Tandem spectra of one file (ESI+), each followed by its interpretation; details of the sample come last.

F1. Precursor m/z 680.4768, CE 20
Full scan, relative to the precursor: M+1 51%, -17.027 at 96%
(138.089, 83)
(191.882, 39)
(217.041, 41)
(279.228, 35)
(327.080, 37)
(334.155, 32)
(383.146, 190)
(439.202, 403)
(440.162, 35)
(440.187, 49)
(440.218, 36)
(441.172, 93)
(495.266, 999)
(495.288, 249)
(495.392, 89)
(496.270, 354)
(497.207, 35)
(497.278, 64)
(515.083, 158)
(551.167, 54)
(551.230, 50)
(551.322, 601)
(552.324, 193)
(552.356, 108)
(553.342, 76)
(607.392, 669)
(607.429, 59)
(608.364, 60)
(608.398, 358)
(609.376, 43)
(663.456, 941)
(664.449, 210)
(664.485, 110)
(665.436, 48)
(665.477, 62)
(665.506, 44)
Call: Composition C42H67NO4P+; not identified further. Likely class: Organic phosphoric acids and derivatives. Elutes at 5.3 min.
Peak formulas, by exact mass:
m/z 664.449 C41H63NO4P+
m/z 663.456 C42H64O4P+
m/z 608.398 C38H57O4P+•
m/z 607.429 C39H60O3P+
m/z 607.392 C38H56O4P+
m/z 553.342 C34H50O4P+
m/z 495.288 C30H42NO3P+•
m/z 495.266 C30H40O4P+
m/z 439.202 C26H32O4P+

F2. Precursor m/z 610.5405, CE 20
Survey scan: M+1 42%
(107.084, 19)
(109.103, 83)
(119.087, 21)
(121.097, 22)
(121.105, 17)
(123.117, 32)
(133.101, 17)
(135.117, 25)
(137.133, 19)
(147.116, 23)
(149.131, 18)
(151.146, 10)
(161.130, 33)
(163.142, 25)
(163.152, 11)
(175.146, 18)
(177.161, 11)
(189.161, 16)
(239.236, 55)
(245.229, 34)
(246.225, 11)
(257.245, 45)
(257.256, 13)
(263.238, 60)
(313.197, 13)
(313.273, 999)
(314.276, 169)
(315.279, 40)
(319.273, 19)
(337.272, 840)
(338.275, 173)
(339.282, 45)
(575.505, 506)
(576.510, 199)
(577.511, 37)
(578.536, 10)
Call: DG 16:0_18:2, C37H68O5, [M+NH4]+; diacylglycerol by its class-specific fragments. Elutes at 5.2 min.
Peak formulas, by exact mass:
m/z 575.505 C37H67O4+
m/z 313.273 C19H37O3+
m/z 263.238 C18H31O+
m/z 239.236 C16H31O+

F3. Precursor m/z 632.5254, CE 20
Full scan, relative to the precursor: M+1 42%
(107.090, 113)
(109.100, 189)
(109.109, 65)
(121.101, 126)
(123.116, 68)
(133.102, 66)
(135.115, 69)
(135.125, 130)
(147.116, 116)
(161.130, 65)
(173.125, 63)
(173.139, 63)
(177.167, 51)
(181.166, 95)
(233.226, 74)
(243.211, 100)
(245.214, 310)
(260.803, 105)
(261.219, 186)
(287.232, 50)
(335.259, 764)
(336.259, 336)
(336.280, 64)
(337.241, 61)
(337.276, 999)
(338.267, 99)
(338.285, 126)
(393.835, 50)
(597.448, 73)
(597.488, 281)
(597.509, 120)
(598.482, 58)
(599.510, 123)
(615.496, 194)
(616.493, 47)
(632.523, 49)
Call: Composition C39H70NO5+; not identified further. Likely class: Glycerolipids. Elutes at 4.7 min.
Peak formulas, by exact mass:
m/z 632.523 C39H70NO5+ (precursor)
m/z 616.493 C38H66NO5+
m/z 615.496 C39H67O5+
m/z 598.482 C38H64NO4+
m/z 597.509 C39H67NO3+•
m/z 597.488 C39H65O4+
m/z 338.285 C24H36N+
m/z 337.276 C21H37O3+
m/z 335.259 C21H35O3+
m/z 245.214 C17H27N+•
m/z 243.211 C18H27+
m/z 233.226 C17H29+
m/z 121.101 C9H13+
m/z 109.100 C8H13+

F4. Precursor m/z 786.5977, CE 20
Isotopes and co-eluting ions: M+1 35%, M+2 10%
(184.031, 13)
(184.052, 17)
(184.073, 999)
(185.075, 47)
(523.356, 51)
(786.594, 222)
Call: Lipid: PC 36:2 (C44H84NO8P, [M+H]+). Elutes at 4.8 min.
Peak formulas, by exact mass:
m/z 786.594 C44H85NO8P+ (precursor)
m/z 184.073 C5H15NO4P+

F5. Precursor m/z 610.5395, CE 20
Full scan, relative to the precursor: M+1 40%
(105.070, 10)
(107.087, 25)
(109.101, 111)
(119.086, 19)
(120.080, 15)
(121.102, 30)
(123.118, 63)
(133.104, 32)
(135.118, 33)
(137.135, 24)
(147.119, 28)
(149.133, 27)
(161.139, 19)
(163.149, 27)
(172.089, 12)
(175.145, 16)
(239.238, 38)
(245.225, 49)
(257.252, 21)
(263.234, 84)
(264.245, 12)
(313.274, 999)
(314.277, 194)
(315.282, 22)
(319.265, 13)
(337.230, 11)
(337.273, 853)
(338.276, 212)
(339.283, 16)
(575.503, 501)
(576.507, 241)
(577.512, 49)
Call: diacylglycerol; DG 16:0_18:2; C37H68O5; [M+NH4]+. Elutes at 5.3 min.
Peak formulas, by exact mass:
m/z 575.503 C37H67O4+
m/z 337.273 C21H37O3+
m/z 313.274 C19H37O3+
m/z 109.101 C8H13+

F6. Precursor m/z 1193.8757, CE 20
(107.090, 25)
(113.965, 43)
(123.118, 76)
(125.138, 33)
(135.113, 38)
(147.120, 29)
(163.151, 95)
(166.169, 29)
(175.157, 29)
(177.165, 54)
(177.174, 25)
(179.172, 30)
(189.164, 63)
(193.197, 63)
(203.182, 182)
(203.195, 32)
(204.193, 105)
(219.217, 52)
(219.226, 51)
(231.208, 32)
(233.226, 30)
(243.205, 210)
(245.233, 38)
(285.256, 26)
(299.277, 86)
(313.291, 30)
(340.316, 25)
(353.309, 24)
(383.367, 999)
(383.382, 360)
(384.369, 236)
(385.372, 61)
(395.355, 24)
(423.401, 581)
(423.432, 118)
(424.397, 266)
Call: Not annotated. Elutes at 5.1 min.

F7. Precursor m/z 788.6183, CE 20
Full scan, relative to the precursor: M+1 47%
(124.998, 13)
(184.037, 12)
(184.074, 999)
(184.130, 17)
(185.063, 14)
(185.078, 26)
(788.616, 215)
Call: phosphatidylcholine; PC 36:1; C44H86NO8P; [M+H]+. Elutes at 5.0 min.

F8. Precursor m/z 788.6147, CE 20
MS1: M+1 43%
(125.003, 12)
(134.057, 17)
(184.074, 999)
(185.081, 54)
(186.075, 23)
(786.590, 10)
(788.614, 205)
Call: Lipid: PC 36:1 (C44H86NO8P, [M+H]+). Elutes at 5.0 min.
Peak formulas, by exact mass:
m/z 788.614 C44H87NO8P+ (precursor)
m/z 185.081 C9H13O4+
m/z 184.074 C5H15NO4P+

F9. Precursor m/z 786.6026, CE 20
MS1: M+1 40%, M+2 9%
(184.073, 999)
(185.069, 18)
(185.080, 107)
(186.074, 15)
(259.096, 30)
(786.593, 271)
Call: PC 36:2, C44H84NO8P, [M+H]+; phosphatidylcholine by its class-specific fragments. Elutes at 4.8 min.
Peak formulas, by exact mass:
m/z 786.593 C44H85NO8P+ (precursor)
m/z 185.080 C9H13O4+
m/z 184.073 C5H15NO4P+

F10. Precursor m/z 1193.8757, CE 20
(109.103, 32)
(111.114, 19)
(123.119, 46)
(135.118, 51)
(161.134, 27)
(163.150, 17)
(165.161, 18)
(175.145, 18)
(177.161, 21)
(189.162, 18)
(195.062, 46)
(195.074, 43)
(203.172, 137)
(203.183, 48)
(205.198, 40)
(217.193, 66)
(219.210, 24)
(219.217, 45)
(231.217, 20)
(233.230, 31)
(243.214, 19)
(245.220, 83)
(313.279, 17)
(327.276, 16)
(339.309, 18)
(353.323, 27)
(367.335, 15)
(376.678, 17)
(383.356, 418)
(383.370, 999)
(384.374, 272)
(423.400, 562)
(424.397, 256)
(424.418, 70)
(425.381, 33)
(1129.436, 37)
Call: Not annotated. Elutes at 5.1 min.

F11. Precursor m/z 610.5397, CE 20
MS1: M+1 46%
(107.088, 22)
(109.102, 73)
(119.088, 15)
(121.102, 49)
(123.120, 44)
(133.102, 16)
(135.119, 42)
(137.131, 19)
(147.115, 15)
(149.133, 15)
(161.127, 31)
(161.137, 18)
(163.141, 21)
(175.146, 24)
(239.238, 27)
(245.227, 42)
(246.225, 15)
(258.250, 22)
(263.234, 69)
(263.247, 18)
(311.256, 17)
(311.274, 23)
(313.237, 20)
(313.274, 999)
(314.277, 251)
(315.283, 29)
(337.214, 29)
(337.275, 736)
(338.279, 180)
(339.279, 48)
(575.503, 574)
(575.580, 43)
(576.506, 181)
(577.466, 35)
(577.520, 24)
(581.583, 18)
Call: Level 3: DG 16:0_18:2 | C37H68O5 | [M+NH4]+. Elutes at 5.2 min.
Peak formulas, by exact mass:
m/z 575.503 C37H67O4+
m/z 337.275 C21H37O3+
m/z 313.274 C19H37O3+
m/z 245.227 C18H29+
m/z 109.102 C8H13+

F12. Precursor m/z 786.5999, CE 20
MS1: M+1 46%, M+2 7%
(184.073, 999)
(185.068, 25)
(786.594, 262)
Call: Composition C44H85NO8P+; not identified further. Likely class: Glycerophospholipids. Elutes at 4.8 min.
Peak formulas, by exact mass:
m/z 786.594 C44H85NO8P+ (precursor)
m/z 184.073 C5H15NO4P+

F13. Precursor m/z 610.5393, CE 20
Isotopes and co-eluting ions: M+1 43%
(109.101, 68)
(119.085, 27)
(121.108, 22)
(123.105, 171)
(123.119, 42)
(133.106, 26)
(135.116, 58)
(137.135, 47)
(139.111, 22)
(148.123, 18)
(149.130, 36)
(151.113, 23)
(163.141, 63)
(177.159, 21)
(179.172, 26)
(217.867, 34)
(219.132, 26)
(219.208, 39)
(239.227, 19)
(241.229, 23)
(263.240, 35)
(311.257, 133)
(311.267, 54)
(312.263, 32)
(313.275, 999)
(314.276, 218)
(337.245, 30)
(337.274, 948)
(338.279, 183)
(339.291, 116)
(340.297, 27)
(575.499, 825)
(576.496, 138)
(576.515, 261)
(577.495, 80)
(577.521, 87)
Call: [M+NH4]+ of DG 16:0_18:2, C37H68O5 (rule-based lipid annotation). Elutes at 5.2 min.
Peak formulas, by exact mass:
m/z 576.496 C36H66NO4+
m/z 339.291 C21H39O3+
m/z 337.274 C21H37O3+
m/z 313.275 C19H37O3+
m/z 311.257 C19H35O3+
m/z 135.116 C10H15+
m/z 109.101 C8H13+

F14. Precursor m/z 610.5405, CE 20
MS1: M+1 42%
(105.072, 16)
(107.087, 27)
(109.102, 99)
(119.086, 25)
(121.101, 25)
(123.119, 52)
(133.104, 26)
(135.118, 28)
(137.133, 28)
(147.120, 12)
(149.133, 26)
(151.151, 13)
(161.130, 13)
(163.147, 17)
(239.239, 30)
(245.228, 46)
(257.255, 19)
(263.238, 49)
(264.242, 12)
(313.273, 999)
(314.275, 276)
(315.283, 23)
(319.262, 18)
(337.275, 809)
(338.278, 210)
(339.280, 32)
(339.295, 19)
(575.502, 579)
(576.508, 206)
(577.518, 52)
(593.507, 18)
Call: Head-group and chain ions give diacylglycerol: DG 16:0_18:2, C37H68O5, [M+NH4]+. Elutes at 5.2 min.
Peak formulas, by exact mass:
m/z 575.502 C37H67O4+
m/z 337.275 C21H37O3+
m/z 313.273 C19H37O3+
m/z 263.238 C18H31O+
m/z 109.102 C8H13+

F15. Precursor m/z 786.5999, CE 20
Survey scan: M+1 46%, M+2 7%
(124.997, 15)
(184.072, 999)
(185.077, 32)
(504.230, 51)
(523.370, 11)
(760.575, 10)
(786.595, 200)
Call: Fragments are those of a phosphatidylcholine. Mass fits PC 36:2, C44H84NO8P, as [M+H]+. Elutes at 4.8 min.

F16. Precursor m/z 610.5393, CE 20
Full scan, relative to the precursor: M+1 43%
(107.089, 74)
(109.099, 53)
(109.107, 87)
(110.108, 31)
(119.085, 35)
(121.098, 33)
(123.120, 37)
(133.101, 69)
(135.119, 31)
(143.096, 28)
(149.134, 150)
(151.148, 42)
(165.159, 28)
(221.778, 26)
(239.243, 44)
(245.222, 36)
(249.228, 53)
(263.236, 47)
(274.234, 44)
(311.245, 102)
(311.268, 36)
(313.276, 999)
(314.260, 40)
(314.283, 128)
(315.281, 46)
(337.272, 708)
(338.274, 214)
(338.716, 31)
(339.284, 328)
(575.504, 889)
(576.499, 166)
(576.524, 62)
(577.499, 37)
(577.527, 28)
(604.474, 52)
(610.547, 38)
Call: Composition C37H72NO5+; not identified further. Likely class: Glycerolipids. Elutes at 5.2 min.
Peak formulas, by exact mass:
m/z 610.547 C37H72NO5+ (precursor)
m/z 576.499 C36H66NO4+
m/z 575.504 C37H67O4+
m/z 337.272 C21H37O3+
m/z 314.283 C22H36N+
m/z 313.276 C22H35N+•
m/z 263.236 C18H31O+
m/z 151.148 C11H19+
m/z 133.101 C10H13+

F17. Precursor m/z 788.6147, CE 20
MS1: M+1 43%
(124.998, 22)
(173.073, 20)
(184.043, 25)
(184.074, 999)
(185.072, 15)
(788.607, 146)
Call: Level 3: PC 36:1 | C44H86NO8P | [M+H]+. Elutes at 5.0 min.
Peak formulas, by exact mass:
m/z 788.607 C44H87NO8P+ (precursor)
m/z 184.074 C5H15NO4P+

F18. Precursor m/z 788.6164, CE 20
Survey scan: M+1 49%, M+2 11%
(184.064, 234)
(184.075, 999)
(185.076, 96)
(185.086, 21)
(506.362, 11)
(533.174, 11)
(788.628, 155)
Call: Lipid: PC 36:1 (C44H86NO8P, [M+H]+). Elutes at 5.0 min.
Peak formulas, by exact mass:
m/z 184.075 C12H10NO+

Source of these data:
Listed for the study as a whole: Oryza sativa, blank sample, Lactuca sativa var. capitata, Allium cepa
Instrument: Waters Xevo G2 Q-Tof
Sample: organism: Oryza sativa; tissue: caryopsis; cultivar: Koshihikari
Title: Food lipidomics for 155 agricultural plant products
